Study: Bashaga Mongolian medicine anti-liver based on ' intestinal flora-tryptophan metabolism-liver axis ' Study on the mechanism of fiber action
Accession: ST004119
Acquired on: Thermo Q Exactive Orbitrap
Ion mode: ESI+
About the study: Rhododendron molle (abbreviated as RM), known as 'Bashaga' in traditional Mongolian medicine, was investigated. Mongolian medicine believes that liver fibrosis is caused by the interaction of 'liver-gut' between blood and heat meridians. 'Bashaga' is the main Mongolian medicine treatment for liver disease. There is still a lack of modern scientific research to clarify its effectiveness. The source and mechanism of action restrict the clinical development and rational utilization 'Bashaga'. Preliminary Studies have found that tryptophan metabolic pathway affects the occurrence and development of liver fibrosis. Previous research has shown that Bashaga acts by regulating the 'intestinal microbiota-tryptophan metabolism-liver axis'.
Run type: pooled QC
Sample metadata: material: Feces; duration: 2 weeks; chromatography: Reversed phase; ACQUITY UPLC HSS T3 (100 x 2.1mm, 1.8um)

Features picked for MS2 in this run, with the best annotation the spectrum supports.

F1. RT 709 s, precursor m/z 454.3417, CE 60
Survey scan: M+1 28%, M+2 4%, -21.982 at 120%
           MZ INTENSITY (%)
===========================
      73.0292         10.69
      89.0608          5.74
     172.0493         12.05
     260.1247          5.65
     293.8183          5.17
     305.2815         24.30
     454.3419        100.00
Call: Not annotated.

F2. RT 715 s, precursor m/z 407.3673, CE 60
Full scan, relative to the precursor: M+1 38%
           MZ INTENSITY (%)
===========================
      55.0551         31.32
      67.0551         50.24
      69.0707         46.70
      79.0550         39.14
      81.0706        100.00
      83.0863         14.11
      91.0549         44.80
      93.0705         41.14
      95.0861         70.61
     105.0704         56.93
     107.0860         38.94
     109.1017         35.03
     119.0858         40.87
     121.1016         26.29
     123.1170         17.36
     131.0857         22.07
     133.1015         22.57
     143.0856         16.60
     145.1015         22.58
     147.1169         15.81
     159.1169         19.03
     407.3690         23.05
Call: The ion is C30H47+. (p = 0.91).
Fragment ions: 55.0551 = C4H7+; 67.0551 = C5H7+; 69.0707 = C5H9+; 79.0550 = C6H7+; 81.0706 = C6H9+; 83.0863 = C6H11+; 91.0549 = C7H7+; 93.0705 = C7H9+; 95.0861 = C7H11+; 105.0704 = C8H9+; 107.0860 = C8H11+; 109.1017 = C8H13+; 119.0858 = C9H11+; 121.1016 = C9H13+; 123.1170 = C9H15+; 131.0857 = C10H11+; 133.1015 = C10H13+; 143.0856 = C11H11+; 145.1015 = C11H13+; 147.1169 = C11H15+; 159.1169 = C12H15+; 407.3690 = C30H47+ (precursor)

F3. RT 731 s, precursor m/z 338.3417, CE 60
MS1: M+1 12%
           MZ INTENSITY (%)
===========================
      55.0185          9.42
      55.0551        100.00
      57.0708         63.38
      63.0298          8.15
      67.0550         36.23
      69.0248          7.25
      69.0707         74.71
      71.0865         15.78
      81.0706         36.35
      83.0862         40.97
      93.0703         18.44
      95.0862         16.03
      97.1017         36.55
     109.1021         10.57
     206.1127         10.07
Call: The ion is C22H44NO+. Class: Fatty Acyls. (p = 1.00).
Fragment ions: 55.0185 = C3H3O+; 55.0551 = C4H7+; 57.0708 = C4H9+; 67.0550 = C5H7+; 69.0707 = C5H9+; 71.0865 = C5H11+; 81.0706 = C6H9+; 83.0862 = C6H11+; 93.0703 = C7H9+; 95.0862 = C7H11+; 97.1017 = C7H13+; 109.1021 = C8H13+
